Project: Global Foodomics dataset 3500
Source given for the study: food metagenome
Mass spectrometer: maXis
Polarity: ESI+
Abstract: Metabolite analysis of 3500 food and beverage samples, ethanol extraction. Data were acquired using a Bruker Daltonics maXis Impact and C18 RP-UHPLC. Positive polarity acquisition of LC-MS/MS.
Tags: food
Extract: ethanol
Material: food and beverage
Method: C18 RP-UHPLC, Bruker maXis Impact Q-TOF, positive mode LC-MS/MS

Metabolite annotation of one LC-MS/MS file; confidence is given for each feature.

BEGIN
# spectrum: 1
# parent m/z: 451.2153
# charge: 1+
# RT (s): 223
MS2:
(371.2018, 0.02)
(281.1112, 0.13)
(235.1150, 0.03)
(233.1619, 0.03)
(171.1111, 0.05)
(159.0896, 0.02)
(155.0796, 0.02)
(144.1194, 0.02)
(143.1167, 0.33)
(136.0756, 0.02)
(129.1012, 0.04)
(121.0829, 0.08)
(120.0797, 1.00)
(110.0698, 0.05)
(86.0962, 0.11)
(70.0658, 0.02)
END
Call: Likely formula C21H30N4O7 ([M+H]+, ion C21H31N4O7+). Estimated probability 0.96.
Assigned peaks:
  m/z 281.1112 C13H17N2O5+
  m/z 143.1167 C7H15N2O+
  m/z 86.0962 C5H12N+

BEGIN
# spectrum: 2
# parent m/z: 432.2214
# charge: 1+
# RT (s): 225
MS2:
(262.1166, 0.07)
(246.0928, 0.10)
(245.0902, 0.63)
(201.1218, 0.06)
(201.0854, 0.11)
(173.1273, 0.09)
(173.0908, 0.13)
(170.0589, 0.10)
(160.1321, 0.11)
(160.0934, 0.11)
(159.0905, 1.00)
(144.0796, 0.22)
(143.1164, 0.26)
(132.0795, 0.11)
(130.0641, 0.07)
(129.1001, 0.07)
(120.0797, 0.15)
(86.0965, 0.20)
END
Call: Likely formula C21H29N5O5 ([M+H]+, ion C21H30N5O5+). Estimated probability 0.97.
Assigned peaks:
  m/z 262.1166 C13H16N3O3+
  m/z 173.1273 C8H17N2O2+
  m/z 173.0908 C7H13N2O3+
  m/z 170.0589 C11H8NO+
  m/z 160.1321 C8H18NO2+
  m/z 159.0905 C10H11N2+
  m/z 144.0796 C10H10N+
  m/z 132.0795 C9H10N+
  m/z 130.0641 C9H8N+
  m/z 86.0965 C5H12N+

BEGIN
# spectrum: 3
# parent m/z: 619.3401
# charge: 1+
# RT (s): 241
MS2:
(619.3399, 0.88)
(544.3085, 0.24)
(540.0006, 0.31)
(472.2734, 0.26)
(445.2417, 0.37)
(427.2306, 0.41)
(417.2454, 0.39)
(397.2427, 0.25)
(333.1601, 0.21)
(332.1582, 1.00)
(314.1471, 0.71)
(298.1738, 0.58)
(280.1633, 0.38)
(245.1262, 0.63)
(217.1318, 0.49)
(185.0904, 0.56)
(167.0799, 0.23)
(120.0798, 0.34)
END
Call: Likely formula C30H46N6O8 ([M+H]+, ion C30H47N6O8+). Estimated probability 0.99.
Assigned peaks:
  m/z 619.3399 C30H47N6O8+ precursor
  m/z 472.2734 C21H38N5O7+
  m/z 445.2417 C23H33N4O5+
  m/z 397.2427 C19H33N4O5+
  m/z 185.0904 C6H11N5O2+•
  m/z 167.0799 C6H9N5O+•
Ranked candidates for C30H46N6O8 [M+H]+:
  CC(C)CC(NC(=O)C(CO)NC(=O)C1CCCN1C(=O)C(N)Cc1ccccc1)C(=O)NC(C(=O)NCC(=O)O)C(C)C (in silico) 9%
  CCC(C)C(NC(=O)C(CO)NC(=O)C1CCCN1C(=O)C(N)Cc1ccccc1)C(=O)NC(C(=O)NCC(=O)O)C(C)C (in silico) 8%
  none of these 83%

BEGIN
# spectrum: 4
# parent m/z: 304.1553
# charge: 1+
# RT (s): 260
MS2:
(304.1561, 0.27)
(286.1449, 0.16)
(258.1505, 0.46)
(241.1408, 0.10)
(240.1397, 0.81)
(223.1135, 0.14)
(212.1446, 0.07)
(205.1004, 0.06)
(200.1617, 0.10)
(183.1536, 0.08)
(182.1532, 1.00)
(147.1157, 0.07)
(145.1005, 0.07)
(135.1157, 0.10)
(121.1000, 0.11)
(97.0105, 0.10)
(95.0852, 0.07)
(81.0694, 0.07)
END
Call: Likely formula C14H25NO4S ([M+H]+, ion C14H26NO4S+). Class: Carboxylic acids and derivatives. Estimated probability 0.93.
Assigned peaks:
  m/z 304.1561 C14H26NO4S+ precursor
  m/z 286.1449 C14H24NO3S+ (loss of H2O)
  m/z 258.1505 C13H24NO2S+ (loss of CH2O2)
  m/z 240.1397 C13H22NOS+ (loss of CH2O2 + H2O)
  m/z 223.1135 C13H19OS+ (loss of CH7NO3)
  m/z 182.1532 C11H20NO+
  m/z 147.1157 C11H15+
  m/z 145.1005 C11H13+
  m/z 135.1157 C10H15+
  m/z 121.1000 C9H13+
  m/z 97.0105 C5H5S+
  m/z 95.0852 C7H11+
  m/z 81.0694 C6H9+
Ranked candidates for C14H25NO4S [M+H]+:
  O=C(O)CCCCCCCCCC1NC(C(=O)O)CS1 (in silico) 15%
  none of these 85%

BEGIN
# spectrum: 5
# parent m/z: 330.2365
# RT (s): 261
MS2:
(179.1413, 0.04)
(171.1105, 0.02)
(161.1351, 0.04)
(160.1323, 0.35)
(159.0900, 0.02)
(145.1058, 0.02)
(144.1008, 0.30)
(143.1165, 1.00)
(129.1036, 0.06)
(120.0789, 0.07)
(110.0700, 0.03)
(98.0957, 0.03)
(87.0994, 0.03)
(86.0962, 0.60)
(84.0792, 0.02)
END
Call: Unknown.

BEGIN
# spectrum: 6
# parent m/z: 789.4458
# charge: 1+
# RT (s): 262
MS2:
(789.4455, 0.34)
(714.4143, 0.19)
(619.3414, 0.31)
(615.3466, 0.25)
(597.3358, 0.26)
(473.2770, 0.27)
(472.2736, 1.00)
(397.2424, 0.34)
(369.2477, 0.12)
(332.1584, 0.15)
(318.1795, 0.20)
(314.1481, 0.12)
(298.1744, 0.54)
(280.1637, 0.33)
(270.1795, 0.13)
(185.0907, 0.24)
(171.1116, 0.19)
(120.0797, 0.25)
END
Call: Likely formula C38H60N8O10 ([M+H]+, ion C38H61N8O10+). Estimated probability 0.96.
Assigned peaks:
  m/z 789.4455 C38H61N8O10+ precursor
  m/z 714.4143 C36H56N7O8+ (loss of C2H5NO2)
  m/z 318.1795 C17H24N3O3+
  m/z 314.1481 C17H20N3O3+
  m/z 298.1744 C14H24N3O4+
  m/z 270.1795 C13H24N3O3+
  m/z 185.0907 C8H13N2O3+
  m/z 171.1116 C8H15N2O2+

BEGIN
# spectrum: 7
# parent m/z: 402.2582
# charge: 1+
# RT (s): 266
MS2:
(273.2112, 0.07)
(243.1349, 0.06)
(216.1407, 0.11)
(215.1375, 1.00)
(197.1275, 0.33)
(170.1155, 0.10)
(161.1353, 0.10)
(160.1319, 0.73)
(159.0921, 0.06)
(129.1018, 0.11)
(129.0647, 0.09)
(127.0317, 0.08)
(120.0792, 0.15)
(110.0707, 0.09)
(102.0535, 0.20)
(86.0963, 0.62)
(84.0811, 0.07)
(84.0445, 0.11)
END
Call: Likely formula C19H35N3O6 ([M+H]+, ion C19H36N3O6+). Estimated probability 0.96.
Assigned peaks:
  m/z 215.1375 C10H19N2O3+
  m/z 197.1275 C10H17N2O2+
  m/z 160.1319 C8H18NO2+
  m/z 159.0921 C10H11N2+
  m/z 129.0647 C5H9N2O2+
  m/z 110.0707 C5H8N3+
  m/z 86.0963 C5H12N+
  m/z 84.0811 C5H10N+
  m/z 84.0445 C4H6NO+

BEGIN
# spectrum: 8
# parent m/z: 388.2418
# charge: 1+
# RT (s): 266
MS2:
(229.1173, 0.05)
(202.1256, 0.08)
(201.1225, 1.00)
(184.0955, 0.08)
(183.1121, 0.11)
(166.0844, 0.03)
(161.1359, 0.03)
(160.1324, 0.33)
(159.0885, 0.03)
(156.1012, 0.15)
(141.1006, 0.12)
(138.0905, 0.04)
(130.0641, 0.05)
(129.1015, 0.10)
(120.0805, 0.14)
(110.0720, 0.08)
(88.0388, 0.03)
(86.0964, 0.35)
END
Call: Likely formula C18H33N3O6 ([M+H]+, ion C18H34N3O6+). Estimated probability 0.96.
Assigned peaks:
  m/z 229.1173 C10H17N2O4+
  m/z 201.1225 C9H17N2O3+
  m/z 184.0955 C9H14NO3+
  m/z 183.1121 C9H15N2O2+
  m/z 160.1324 C8H18NO2+
  m/z 156.1012 C8H14NO2+
  m/z 130.0641 C9H8N+
  m/z 86.0964 C5H12N+

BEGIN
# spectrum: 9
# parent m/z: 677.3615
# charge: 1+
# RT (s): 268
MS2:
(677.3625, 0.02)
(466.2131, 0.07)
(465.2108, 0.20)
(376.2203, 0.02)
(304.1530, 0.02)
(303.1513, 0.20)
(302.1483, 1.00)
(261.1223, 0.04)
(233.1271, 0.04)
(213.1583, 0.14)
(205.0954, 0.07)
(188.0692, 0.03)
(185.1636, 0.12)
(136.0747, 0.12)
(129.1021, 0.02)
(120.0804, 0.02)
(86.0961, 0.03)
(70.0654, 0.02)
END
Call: Likely formula C36H48N6O7 ([M+H]+, ion C36H49N6O7+). Estimated probability 0.97.
Assigned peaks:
  m/z 677.3625 C36H49N6O7+ precursor
  m/z 465.2108 C25H29N4O5+
  m/z 302.1483 C16H20N3O3+
  m/z 261.1223 C14H17N2O3+
  m/z 233.1271 C13H17N2O2+
  m/z 213.1583 C11H21N2O2+
  m/z 185.1636 C10H21N2O+
  m/z 136.0747 C8H10NO+
Ranked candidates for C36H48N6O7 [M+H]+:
  CCC(C)C(N)C(=O)NC(C(=O)NC(Cc1ccc(O)cc1)C(=O)N1CCCC1C(=O)NC(Cc1c[nH]c2ccccc12)C(=O)O)C(C)C 20%
  CCC(C)C(NC(=O)C(N)C(C)C)C(=O)NC(Cc1ccc(O)cc1)C(=O)N1CCCC1C(=O)NC(Cc1c[nH]c2ccccc12)C(=O)O (in silico) 13%
  none of these 67%

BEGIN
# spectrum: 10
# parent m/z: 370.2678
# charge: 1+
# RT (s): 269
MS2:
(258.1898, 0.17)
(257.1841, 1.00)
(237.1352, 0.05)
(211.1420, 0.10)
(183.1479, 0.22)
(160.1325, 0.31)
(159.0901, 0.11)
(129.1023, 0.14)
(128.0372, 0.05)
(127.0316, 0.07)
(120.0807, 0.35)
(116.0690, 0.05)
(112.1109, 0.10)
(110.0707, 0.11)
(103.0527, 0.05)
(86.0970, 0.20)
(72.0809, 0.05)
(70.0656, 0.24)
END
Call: Likely formula C19H35N3O4 ([M+H]+, ion C19H36N3O4+). Estimated probability 0.92.
Assigned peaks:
  m/z 257.1841 C13H25N2O3+
  m/z 183.1479 C10H19N2O+
  m/z 160.1325 C8H18NO2+
  m/z 112.1109 C7H14N+
  m/z 110.0707 C5H8N3+
  m/z 86.0970 C5H12N+
  m/z 72.0809 C4H10N+
  m/z 70.0656 C4H8N+

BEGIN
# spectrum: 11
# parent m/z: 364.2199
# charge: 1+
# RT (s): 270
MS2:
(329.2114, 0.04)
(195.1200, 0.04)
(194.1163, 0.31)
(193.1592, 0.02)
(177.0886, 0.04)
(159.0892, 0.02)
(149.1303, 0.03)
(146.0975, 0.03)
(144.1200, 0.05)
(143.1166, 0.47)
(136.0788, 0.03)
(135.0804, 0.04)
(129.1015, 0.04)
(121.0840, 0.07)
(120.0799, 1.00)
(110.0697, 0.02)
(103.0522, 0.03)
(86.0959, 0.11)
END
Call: Likely formula C19H29N3O4 ([M+H]+, ion C19H30N3O4+). Estimated probability 0.97.
Assigned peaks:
  m/z 194.1163 C11H16NO2+
  m/z 143.1166 C7H15N2O+
  m/z 135.0804 C9H11O+
  m/z 86.0959 C5H12N+

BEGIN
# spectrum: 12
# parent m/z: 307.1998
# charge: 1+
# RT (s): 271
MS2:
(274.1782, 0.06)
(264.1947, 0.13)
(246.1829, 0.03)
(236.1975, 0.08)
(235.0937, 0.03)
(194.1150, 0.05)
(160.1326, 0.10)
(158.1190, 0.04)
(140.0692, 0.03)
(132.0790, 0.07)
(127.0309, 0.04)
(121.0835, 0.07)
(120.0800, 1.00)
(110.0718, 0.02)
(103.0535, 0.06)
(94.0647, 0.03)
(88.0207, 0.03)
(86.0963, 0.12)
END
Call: Likely formula C17H26N2O3 ([M+H]+, ion C17H27N2O3+). Estimated probability 0.90.
Assigned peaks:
  m/z 264.1947 C16H26NO2+ (loss of HNCO)
  m/z 160.1326 C8H18NO2+
  m/z 103.0535 C8H7+
  m/z 86.0963 C5H12N+
Ranked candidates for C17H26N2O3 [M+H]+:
  CCOC(=O)C(Cc1ccccc1)NC(=O)C(N)CC(C)C 7%
  CCOC(=O)C(Cc1ccccc1)NC(=O)C(N)C(C)CC (in silico) 6%
  none of these 87%

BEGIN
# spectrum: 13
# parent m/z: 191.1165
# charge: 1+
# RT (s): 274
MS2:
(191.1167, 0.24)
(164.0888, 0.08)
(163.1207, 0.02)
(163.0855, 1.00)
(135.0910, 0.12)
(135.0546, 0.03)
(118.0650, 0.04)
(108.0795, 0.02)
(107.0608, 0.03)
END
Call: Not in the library, but it fragments like 1,2,3,4,6,7,8,9-Octahydrophenazine (C1CCc2nc3c(nc2C1)CCCC3) offset by +1.9793 = +O -CH2. That gives C11H14N2O ([M+H]+). The link is tentative.
Assigned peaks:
  m/z 191.1167 C11H15N2O+ precursor
  m/z 163.0855 C9H11N2O+ (loss of C2H4)
  m/z 135.0910 C8H11N2+ (loss of C3H4O)
  m/z 135.0546 C7H7N2O+ (loss of C4H8)
  m/z 118.0650 C8H8N+ (loss of C3H7NO)

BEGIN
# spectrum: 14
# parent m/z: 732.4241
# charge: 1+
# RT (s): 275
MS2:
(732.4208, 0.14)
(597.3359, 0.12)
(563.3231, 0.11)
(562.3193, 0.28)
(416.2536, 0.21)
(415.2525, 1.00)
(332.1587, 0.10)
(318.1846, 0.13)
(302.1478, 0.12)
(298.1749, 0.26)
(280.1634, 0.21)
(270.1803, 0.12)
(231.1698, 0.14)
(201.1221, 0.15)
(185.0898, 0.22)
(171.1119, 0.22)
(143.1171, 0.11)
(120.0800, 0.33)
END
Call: Likely formula C36H57N7O9 ([M+H]+, ion C36H58N7O9+). Estimated probability 0.92.
Assigned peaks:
  m/z 732.4208 C36H58N7O9+ precursor
  m/z 597.3359 C31H45N6O6+
  m/z 332.1587 C17H22N3O4+
  m/z 318.1846 C22H24NO+
  m/z 298.1749 C14H24N3O4+
  m/z 270.1803 C13H24N3O3+
  m/z 231.1698 C11H23N2O3+
  m/z 201.1221 C9H17N2O3+
  m/z 185.0898 C6H11N5O2+•
  m/z 171.1119 C8H15N2O2+
  m/z 143.1171 C7H15N2O+

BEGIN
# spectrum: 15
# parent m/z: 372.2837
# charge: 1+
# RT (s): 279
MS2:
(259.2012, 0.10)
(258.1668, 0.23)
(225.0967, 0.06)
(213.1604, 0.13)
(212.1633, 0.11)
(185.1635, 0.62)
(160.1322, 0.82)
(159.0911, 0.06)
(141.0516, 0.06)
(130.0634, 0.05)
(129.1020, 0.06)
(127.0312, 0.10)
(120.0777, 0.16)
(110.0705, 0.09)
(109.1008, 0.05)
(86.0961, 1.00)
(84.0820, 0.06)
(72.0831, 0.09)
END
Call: Likely formula C19H37N3O4 ([M+H]+, ion C19H38N3O4+). Estimated probability 0.93.
Assigned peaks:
  m/z 259.2012 C13H27N2O3+
  m/z 212.1633 C12H22NO2+
  m/z 185.1635 C10H21N2O+
  m/z 160.1322 C8H18NO2+
  m/z 159.0911 C10H11N2+
  m/z 110.0705 C5H8N3+
  m/z 109.1008 C8H13+
  m/z 86.0961 C5H12N+

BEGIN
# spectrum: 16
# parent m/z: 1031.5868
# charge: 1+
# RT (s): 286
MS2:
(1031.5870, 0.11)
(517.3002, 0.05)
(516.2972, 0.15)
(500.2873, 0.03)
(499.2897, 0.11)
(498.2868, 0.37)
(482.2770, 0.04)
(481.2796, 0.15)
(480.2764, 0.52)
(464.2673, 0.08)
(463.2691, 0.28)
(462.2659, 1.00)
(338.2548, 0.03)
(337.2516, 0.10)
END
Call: Composition C52H91N2O14S2+; not identified further. Estimated probability 1.00.
Assigned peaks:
  m/z 1031.5870 C52H91N2O14S2+ precursor
  m/z 482.2770 C22H44NO8S+
  m/z 464.2673 C22H42NO7S+
  m/z 462.2659 C26H40NO4S+

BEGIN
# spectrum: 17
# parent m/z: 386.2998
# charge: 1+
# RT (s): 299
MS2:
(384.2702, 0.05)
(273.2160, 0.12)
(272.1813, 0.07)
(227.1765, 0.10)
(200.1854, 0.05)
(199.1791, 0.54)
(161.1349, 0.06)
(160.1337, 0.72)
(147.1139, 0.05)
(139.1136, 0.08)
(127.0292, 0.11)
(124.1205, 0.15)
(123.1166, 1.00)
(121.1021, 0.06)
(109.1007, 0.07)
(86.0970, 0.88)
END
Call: Likely formula C20H39N3O4 ([M+H]+, ion C20H40N3O4+). Estimated probability 0.92.
Assigned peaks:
  m/z 273.2160 C14H29N2O3+
  m/z 199.1791 C11H23N2O+
  m/z 160.1337 C8H18NO2+
  m/z 123.1166 C9H15+
  m/z 109.1007 C8H13+
  m/z 86.0970 C5H12N+

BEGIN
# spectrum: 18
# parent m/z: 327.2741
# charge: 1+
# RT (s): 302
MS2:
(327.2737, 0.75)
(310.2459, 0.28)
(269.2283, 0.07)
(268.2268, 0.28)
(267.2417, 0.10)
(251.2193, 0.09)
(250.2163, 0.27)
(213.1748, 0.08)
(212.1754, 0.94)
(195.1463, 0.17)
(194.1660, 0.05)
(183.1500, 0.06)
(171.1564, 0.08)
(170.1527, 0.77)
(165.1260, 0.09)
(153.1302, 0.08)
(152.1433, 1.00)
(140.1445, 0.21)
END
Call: Likely formula C17H34N4O2 ([M+H]+, ion C17H35N4O2+). Estimated probability 0.95.
Assigned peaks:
  m/z 327.2737 C17H35N4O2+ precursor
  m/z 268.2268 C16H30NO2+ (loss of CH5N3)
  m/z 267.2417 C16H31N2O+ (loss of CH4N2O)
  m/z 250.2163 C16H28NO+ (loss of CH7N3O)
  m/z 212.1754 C11H22N3O+
  m/z 170.1527 C10H20NO+
  m/z 152.1433 C10H18N+

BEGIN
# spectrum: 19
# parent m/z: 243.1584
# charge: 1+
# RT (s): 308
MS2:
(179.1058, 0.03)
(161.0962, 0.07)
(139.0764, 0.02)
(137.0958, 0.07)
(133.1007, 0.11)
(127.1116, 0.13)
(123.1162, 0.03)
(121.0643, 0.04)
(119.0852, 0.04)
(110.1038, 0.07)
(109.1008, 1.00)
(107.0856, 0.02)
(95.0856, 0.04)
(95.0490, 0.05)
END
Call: Likely formula C13H22O4 ([M+H]+, ion C13H23O4+). Estimated probability 0.97.
Assigned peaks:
  m/z 161.0962 C11H13O+ (loss of C2H10O3)
  m/z 137.0958 C9H13O+
  m/z 133.1007 C10H13+
  m/z 127.1116 C8H15O+
  m/z 121.0643 C8H9O+
  m/z 109.1008 C8H13+
  m/z 95.0856 C7H11+
  m/z 95.0490 C6H7O+
Ranked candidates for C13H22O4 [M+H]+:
  CCOC(=O)CC12OC(CCC1C)C(C)(C)O2 5%
  ethyl 3-methyl-2-(6-oxoheptyl)oxirane-2-carboxylate, CCOC(=O)C1(CCCCCC(C)=O)OC1C 3%
  none of these 92%

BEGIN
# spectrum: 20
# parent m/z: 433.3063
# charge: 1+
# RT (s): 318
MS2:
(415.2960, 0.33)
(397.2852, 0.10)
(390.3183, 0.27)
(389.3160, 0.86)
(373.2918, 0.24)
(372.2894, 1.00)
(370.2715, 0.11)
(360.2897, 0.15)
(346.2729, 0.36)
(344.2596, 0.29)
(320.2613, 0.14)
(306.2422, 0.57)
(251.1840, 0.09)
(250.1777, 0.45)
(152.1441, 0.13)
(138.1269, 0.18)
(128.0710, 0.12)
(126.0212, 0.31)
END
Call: Composition C25H41N2O4+; not identified further. Estimated probability 0.93.
Assigned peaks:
  m/z 415.2960 C25H39N2O3+ (loss of H2O)
  m/z 397.2852 C25H37N2O2+ (loss of 2 H2O)
  m/z 389.3160 C24H41N2O2+ (loss of CO2)
  m/z 372.2894 C24H38NO2+ (loss of CH3NO2)
  m/z 370.2715 C24H36NO2+ (loss of CH5NO2)
  m/z 360.2897 C23H38NO2+ (loss of C2H3NO2)
  m/z 346.2729 C22H36NO2+ (loss of C3H5NO2)
  m/z 306.2422 C19H32NO2+
  m/z 138.1269 C9H16N+
  m/z 128.0710 C6H10NO2+

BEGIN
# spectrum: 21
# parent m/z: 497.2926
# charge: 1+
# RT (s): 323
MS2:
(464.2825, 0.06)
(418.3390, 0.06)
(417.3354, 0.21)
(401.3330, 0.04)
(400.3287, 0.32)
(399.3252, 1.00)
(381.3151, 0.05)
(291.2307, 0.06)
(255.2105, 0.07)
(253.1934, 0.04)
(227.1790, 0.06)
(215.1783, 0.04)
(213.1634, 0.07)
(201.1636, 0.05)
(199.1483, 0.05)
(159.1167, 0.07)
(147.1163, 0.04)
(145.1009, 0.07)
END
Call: Composition C27H45O6S+; not identified further. Estimated probability 1.00.
Assigned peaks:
  m/z 417.3354 C27H45O3+ (loss of SO3)
  m/z 399.3252 C27H43O2+ (loss of H2O4S)
  m/z 291.2307 C19H31O2+
  m/z 255.2105 C19H27+
  m/z 253.1934 C19H25+
  m/z 227.1790 C17H23+
  m/z 213.1634 C16H21+
  m/z 201.1636 C15H21+
  m/z 199.1483 C15H19+
  m/z 159.1167 C12H15+
  m/z 147.1163 C11H15+
  m/z 145.1009 C11H13+

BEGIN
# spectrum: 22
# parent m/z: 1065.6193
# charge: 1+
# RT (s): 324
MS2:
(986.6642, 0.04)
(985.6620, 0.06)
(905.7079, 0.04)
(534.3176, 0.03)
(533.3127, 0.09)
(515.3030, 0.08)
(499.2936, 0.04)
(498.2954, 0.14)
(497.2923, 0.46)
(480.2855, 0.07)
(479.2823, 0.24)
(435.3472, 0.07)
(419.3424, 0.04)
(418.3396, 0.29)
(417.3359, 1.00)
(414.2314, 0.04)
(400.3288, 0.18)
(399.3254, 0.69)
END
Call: Composition C54H97O16S2+; not identified further. Estimated probability 1.00.
Assigned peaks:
  m/z 985.6620 C54H97O13S+ (loss of SO3)
  m/z 417.3359 C27H45O3+
  m/z 399.3254 C27H43O2+
Ranked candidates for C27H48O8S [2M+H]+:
  5b-Cyprinol sulfate, CC(CCCC(CO)COS(=O)(=O)O)C1CCC2C3C(O)CC4CC(O)CCC4(C)C3CC(O)C12C 24%
  CC(CCCC(CO)COS(=O)(=O)O)C1CCC2C3C(O)CC4CC(O)CCC4(C)C3C(O)CC12C 7%
  CC(CCCC(C)(O)COS(=O)(=O)O)C1CCC2C3C(O)CC4CC(O)CCC4(C)C3CC(O)C12C 3%
  none of these 66%

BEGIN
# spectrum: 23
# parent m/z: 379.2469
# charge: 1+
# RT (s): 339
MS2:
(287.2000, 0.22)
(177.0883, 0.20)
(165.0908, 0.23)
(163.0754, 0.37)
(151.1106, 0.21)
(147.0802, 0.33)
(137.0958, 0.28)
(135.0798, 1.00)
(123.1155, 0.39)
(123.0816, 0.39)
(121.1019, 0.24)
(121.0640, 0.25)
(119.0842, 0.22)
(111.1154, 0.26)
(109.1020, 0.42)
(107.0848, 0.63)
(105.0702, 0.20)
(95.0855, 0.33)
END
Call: Composition C22H35O5+; not identified further. Estimated probability 1.00.
Assigned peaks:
  m/z 287.2000 C19H27O2+ (loss of C3H8O3)
  m/z 165.0908 C10H13O2+
  m/z 163.0754 C10H11O2+
  m/z 151.1106 C10H15O+
  m/z 147.0802 C10H11O+
  m/z 137.0958 C9H13O+
  m/z 135.0798 C9H11O+
  m/z 121.0640 C8H9O+
  m/z 119.0842 C9H11+
  m/z 107.0848 C8H11+
  m/z 105.0702 C8H9+
  m/z 95.0855 C7H11+

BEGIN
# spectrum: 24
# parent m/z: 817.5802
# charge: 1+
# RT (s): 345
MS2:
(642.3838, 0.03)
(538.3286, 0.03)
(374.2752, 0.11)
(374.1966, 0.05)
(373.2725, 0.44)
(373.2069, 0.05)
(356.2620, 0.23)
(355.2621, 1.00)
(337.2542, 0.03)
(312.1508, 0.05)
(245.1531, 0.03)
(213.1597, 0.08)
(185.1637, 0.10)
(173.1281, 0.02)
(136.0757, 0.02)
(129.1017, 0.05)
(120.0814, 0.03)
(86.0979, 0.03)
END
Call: Composition C48H81O10+; not identified further. Estimated probability 1.00.
Assigned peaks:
  m/z 373.2725 C24H37O3+
  m/z 373.2069 C15H33O10+
  m/z 355.2621 C24H35O2+
Ranked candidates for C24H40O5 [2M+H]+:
  cholic acid, CC(CCC(=O)O)C1CCC2C3C(O)CC4CC(O)CCC4(C)C3CC(O)C12C 30%
  none of these 70%

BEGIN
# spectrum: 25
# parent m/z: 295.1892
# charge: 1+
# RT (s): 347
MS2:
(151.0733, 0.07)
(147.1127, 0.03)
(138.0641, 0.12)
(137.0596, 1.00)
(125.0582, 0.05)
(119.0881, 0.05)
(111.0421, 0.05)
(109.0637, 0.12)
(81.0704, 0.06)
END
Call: Likely formula C17H26O4 ([M+H]+, ion C17H27O4+). Estimated probability 0.92.
Assigned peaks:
  m/z 137.0596 C8H9O2+
  m/z 109.0637 C7H9O+
  m/z 81.0704 C6H9+

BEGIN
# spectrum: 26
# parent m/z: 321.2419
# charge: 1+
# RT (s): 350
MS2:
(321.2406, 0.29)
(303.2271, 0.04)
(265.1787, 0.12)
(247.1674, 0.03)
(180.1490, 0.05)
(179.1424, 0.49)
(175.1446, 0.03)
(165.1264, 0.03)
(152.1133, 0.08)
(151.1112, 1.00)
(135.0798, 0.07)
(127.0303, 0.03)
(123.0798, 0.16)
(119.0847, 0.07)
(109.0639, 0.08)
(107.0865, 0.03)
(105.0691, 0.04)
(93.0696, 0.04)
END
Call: Composition C20H33O3+; not identified further. Estimated probability 1.00.
Assigned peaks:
  m/z 321.2406 C20H33O3+ precursor
  m/z 265.1787 C16H25O3+ (loss of C4H8)
  m/z 179.1424 C12H19O+
  m/z 151.1112 C10H15O+
  m/z 135.0798 C9H11O+
  m/z 123.0798 C8H11O+
  m/z 119.0847 C9H11+
  m/z 109.0639 C7H9O+
  m/z 105.0691 C8H9+

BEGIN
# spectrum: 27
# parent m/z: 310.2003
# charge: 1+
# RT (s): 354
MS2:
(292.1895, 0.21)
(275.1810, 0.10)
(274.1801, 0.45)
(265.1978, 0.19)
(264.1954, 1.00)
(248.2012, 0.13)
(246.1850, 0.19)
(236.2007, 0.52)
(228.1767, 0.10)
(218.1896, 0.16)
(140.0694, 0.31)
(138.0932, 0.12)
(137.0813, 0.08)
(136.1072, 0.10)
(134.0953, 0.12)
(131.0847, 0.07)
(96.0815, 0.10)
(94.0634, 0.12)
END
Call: Composition C17H28NO4+; not identified further. Estimated probability 0.99.
Assigned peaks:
  m/z 292.1895 C17H26NO3+ (loss of H2O)
  m/z 274.1801 C17H24NO2+ (loss of 2 H2O)
  m/z 264.1954 C16H26NO2+ (loss of CH2O2)
  m/z 248.2012 C16H26NO+ (loss of CH2O3)
  m/z 246.1850 C16H24NO+ (loss of CH2O2 + H2O)
  m/z 236.2007 C15H26NO+ (loss of C2H2O3)
  m/z 218.1896 C15H24N+ (loss of C2H4O4)
  m/z 140.0694 C7H10NO2+
  m/z 137.0813 C5H13O4+
  m/z 134.0953 C9H12N+
  m/z 131.0847 C10H11+
  m/z 96.0815 C6H10N+

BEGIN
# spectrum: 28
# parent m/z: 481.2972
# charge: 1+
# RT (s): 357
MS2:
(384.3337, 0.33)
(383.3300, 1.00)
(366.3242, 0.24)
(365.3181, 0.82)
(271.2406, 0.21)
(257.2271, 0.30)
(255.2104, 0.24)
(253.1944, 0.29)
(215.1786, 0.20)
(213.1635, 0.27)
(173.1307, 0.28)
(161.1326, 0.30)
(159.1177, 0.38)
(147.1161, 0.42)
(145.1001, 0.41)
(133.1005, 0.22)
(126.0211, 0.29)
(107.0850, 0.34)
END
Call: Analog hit: CARP toxin | CC(CCCC(CO)COS(=O)(=O)O)C1CCC2C3C(O)CC4CC(O)CCC4(C)C3CC(O)C12C | [M+H-H2O]+ | delta -34.0055 | -H2O2. That gives C27H45O5S+. The link is tentative.
Assigned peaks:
  m/z 383.3300 C27H43O+ (loss of H2O4S)
  m/z 271.2406 C20H31+
  m/z 255.2104 C19H27+
  m/z 253.1944 C19H25+
  m/z 215.1786 C16H23+
  m/z 213.1635 C16H21+
  m/z 161.1326 C12H17+
  m/z 147.1161 C11H15+
  m/z 145.1001 C11H13+
  m/z 133.1005 C10H13+
  m/z 107.0850 C8H11+

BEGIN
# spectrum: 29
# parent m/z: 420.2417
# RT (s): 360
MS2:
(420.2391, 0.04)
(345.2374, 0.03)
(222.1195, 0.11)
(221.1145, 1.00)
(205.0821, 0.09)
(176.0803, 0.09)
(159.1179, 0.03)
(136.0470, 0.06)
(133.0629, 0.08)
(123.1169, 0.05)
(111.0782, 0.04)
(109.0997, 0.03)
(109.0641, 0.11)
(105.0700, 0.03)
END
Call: Unassigned.
